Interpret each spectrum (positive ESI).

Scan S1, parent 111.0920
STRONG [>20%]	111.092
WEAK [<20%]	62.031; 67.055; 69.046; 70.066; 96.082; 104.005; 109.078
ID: The ion is C6H11N2+. It comes off at 691 s.
Peak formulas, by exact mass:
  67.055 C5H7+ (CH4N2 lost)
  69.046 C3H5N2+ (C3H6 lost)
  70.066 C4H8N+ (C2H3N lost)
  111.092 precursor

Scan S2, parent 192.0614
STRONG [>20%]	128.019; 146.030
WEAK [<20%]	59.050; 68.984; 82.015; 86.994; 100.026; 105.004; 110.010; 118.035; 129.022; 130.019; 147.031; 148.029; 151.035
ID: Unassigned. It comes off at 485 s.

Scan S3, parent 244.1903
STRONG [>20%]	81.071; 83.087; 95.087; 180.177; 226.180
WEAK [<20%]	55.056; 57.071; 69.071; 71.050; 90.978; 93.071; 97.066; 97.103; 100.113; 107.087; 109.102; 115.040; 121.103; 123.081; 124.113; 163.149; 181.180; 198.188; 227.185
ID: C13H26NO3+; most likely C13H25NO3 as [M+H]+. No structure assigned. It comes off at 488 s.
Ranked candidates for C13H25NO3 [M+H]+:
  13-amino-13-oxotridecanoic acid, NC(=O)CCCCCCCCCCCC(=O)O (in silico) (21%)
  not listed (79%)
Peak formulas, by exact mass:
  55.056 C4H7+
  57.071 C4H9+
  69.071 C5H9+
  71.050 C4H7O+
  81.071 C6H9+
  83.087 C6H11+
  93.071 C7H9+
  95.087 C7H11+
  97.066 C6H9O+
  97.103 C7H13+
  100.113 C6H14N+
  107.087 C8H11+
  109.102 C8H13+
  115.040 C5H7O3+
  121.103 C9H13+
  123.081 C8H11O+
  124.113 C8H14N+
  163.149 C12H19+ (CH7NO3 lost)
  180.177 C12H22N+ (CH2O2 + H2O lost)
  226.180 C13H24NO2+ (H2O lost)

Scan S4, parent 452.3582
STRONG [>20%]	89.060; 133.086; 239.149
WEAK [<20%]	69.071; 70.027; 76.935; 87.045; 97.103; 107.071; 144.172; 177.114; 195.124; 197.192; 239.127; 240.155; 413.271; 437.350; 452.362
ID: C23H50NO7+; most likely C23H46O7 as [M+NH4]+. No structure assigned. It comes off at 696 s.
Peak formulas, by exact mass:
  89.060 C4H9O2+
  97.103 C7H13+
  133.086 C6H13O3+
  177.114 C8H17O4+
  195.124 C8H19O5+
  239.127 C13H19O4+
  239.149 C10H23O6+
  452.362 precursor

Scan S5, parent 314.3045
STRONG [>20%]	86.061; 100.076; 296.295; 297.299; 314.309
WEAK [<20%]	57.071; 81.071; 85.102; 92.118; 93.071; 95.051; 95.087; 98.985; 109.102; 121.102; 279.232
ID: C19H40NO2+; most likely C19H39NO2 as [M+H]+. No structure assigned. It comes off at 701 s.
Peak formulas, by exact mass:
  57.071 C4H9+
  81.071 C6H9+
  86.061 C4H8NO+
  95.051 C6H7O+
  95.087 C7H11+
  100.076 C5H10NO+
  121.102 C9H13+
  296.295 C19H38NO+ (H2O lost)
  314.309 precursor

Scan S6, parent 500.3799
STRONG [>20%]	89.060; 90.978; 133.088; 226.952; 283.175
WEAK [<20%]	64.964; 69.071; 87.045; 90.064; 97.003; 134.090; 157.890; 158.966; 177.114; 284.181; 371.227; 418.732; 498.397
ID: C24H54NO9+; most likely C24H50O9 as [M+NH4]+. No structure assigned. Likely class: Organooxygen compounds. It comes off at 693 s.
Peak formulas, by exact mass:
  89.060 C4H9O2+
  133.088 C6H13O3+
  177.114 C8H17O4+
  283.175 C12H27O7+
  371.227 C16H35O9+

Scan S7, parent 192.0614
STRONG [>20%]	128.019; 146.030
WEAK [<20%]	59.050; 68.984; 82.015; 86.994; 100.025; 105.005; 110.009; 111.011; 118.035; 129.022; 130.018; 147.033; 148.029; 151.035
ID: No annotation. It comes off at 620 s.

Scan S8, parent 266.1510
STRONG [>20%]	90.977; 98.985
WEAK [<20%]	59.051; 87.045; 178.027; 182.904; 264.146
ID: The ion is C13H25KNO2+. Another ion of the same compound would help confirm this. It comes off at 574 s.
Peak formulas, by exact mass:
  59.051 C3H7O+
  87.045 C4H7O2+
  98.985 C2H4KO2+

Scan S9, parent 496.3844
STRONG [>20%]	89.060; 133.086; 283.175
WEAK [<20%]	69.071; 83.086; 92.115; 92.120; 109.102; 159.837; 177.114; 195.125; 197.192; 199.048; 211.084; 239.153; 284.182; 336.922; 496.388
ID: C25H54NO8+; most likely C25H50O8 as [M+NH4]+. No structure assigned. It comes off at 696 s.
Peak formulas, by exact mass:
  83.086 C6H11+
  89.060 C4H9O2+
  109.102 C8H13+
  133.086 C6H13O3+
  177.114 C8H17O4+
  195.125 C8H19O5+
  197.192 C13H25O+
  283.175 C12H27O7+
  496.388 precursor

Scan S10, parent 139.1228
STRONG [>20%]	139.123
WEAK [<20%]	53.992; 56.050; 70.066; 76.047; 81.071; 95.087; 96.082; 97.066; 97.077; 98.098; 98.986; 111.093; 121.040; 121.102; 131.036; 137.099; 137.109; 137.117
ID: The ion is C8H15N2+. It comes off at 699 s.
Peak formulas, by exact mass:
  56.050 C3H6N+ (C5H9N lost)
  70.066 C4H8N+ (C4H7N lost)
  81.071 C6H9+ (C2H6N2 lost)
  95.087 C7H11+ (CH4N2 lost)
  96.082 C6H10N+ (C2H5N lost)
  97.077 C5H9N2+ (C3H6 lost)
  98.098 C6H12N+ (C2H3N lost)
  111.093 C6H11N2+ (C2H4 lost)
  139.123 precursor

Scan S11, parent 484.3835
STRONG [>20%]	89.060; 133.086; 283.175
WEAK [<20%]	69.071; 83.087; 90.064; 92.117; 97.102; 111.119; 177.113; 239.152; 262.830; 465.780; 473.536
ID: C24H54NO8+; most likely C24H50O8 as [M+NH4]+. No structure assigned. It comes off at 687 s.
Ranked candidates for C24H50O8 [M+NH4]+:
  OCCCCCCCCCCCCOCCOCCOCCOCCOCCOCCO (26%)
  CCCCCCCCCCC(O)COCCOCCOCCOCCOCCOCCO (6%)
  not listed (68%)
Peak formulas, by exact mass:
  69.071 C5H9+
  83.087 C6H11+
  89.060 C4H9O2+
  97.102 C7H13+
  111.119 C8H15+
  133.086 C6H13O3+
  177.113 C8H17O4+
  239.152 C10H23O6+
  283.175 C12H27O7+

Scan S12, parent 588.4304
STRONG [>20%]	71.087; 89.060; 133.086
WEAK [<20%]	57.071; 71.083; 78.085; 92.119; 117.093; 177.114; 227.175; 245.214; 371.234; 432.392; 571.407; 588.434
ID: C28H62NO11+; most likely C28H58O11 as [M+NH4]+. No structure assigned. It comes off at 698 s.
Ranked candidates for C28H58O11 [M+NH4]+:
  CCCCCCCCOCCOCCOCCOCCOCCOCCOCCOCCOCCOCCO (50%)
  CCCCC(CC)COCCOCCOCCOCCOCCOCCOCCOCCOCCOCCO (6%)
  not listed (44%)
Peak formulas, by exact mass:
  57.071 C4H9+
  71.087 C5H11+
  89.060 C4H9O2+
  117.093 C6H13O2+
  133.086 C6H13O3+
  177.114 C8H17O4+
  245.214 C14H29O3+
  571.407 C28H59O11+ (NH3 lost)
  588.434 precursor

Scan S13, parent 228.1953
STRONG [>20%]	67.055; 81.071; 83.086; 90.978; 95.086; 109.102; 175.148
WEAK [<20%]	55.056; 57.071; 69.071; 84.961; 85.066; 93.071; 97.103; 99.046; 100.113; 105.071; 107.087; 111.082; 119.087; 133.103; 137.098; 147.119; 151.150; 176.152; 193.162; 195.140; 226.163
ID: The ion is C13H26NO2+. It comes off at 581 s.
Peak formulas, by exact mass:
  55.056 C4H7+
  57.071 C4H9+
  67.055 C5H7+
  69.071 C5H9+
  81.071 C6H9+
  83.086 C6H11+
  85.066 C5H9O+
  93.071 C7H9+
  95.086 C7H11+
  97.103 C7H13+
  99.046 C5H7O2+
  100.113 C6H14N+
  105.071 C8H9+
  107.087 C8H11+
  109.102 C8H13+
  111.082 C7H11O+
  119.087 C9H11+
  133.103 C10H13+ (C3H13NO2 lost)
  147.119 C11H15+ (C2H11NO2 lost)
  151.150 C11H19+ (C2H7NO2 lost)
  175.148 C13H19+ (2 H2O + NH3 lost)

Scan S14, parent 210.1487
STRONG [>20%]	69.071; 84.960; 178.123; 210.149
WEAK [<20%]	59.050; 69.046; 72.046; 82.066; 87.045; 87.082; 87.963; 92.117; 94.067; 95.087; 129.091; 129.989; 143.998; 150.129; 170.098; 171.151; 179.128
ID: C12H20NO2+; most likely C12H19NO2 as [M+H]+. No structure assigned. It comes off at 686 s.
Peak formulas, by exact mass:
  59.050 C3H7O+
  69.071 C5H9+
  82.066 C5H8N+
  94.067 C6H8N+
  150.129 C10H16N+ (C2H4O2 lost)
  178.123 C11H16NO+ (CH4O lost)
  210.149 precursor

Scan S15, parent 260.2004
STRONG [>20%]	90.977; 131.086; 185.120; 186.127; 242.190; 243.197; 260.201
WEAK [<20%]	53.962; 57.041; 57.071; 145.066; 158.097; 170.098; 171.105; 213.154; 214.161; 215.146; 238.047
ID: The ion is C17H26NO+. It comes off at 496 s.
Peak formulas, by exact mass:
  57.071 C4H9+
  131.086 C10H11+
  145.066 C10H9O+
  158.097 C11H12N+
  186.127 C13H16N+ (C4H10O lost)
  214.161 C15H20N+ (C2H6O lost)
  242.190 C17H24N+ (H2O lost)
  260.201 precursor

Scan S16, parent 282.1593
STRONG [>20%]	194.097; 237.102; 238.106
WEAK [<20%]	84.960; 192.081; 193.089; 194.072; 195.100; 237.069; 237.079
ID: C17H20N3O+; most likely C17H19N3O as [M+H]+. No structure assigned. Likely class: Benzazepines. It comes off at 453 s.
Ranked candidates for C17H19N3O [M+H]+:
  CN(C)C1Cc2ccccc2N(C(N)=O)c2ccccc21 (in silico) (14%)
  not listed (86%)
Peak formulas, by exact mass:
  192.081 C14H10N+ (C3H10N2O lost)
  194.097 C14H12N+ (C3H8N2O lost)
  237.102 C15H13N2O+ (C2H7N lost)

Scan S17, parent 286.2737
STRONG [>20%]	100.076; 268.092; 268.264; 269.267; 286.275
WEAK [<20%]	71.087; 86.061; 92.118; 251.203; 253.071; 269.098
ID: The ion is C17H36NO2+. It comes off at 684 s.
Peak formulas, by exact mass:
  86.061 C4H8NO+
  100.076 C5H10NO+
  268.264 C17H34NO+ (H2O lost)
  286.275 precursor

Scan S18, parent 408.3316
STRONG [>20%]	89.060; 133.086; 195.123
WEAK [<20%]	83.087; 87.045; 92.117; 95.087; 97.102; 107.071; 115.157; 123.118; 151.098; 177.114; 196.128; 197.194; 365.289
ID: C21H46NO6+; most likely C21H42O6 as [M+NH4]+. No structure assigned. It comes off at 695 s.
Peak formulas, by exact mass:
  151.098 C6H15O4+
  195.123 C8H19O5+

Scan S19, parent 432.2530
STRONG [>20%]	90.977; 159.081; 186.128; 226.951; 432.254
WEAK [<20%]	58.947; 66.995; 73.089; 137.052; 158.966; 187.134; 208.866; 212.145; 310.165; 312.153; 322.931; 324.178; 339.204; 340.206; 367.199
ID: Unassigned. It comes off at 675 s.

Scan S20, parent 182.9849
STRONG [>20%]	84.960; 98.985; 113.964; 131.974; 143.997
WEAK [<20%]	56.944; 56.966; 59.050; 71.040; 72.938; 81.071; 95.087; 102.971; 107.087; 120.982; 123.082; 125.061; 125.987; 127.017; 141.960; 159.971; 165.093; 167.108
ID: Unknown. It comes off at 464 s.

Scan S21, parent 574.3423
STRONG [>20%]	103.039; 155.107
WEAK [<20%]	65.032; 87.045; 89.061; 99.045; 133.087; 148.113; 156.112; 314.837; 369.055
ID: C25H52NO13+; most likely C25H48O13 as [M+NH4]+. No structure assigned. Likely class: Carboxylic acids and derivatives. It comes off at 462 s.
Peak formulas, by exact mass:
  87.045 C4H7O2+
  89.061 C4H9O2+
  99.045 C5H7O2+
  103.039 C4H7O3+
  155.107 C9H15O2+

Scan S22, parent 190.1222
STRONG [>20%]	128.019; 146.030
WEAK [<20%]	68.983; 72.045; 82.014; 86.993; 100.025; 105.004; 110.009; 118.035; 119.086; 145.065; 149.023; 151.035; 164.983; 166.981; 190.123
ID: Not annotated. It comes off at 490 s.

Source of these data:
Species named by the depositors: Law enforcement seizures, Powder
Preparation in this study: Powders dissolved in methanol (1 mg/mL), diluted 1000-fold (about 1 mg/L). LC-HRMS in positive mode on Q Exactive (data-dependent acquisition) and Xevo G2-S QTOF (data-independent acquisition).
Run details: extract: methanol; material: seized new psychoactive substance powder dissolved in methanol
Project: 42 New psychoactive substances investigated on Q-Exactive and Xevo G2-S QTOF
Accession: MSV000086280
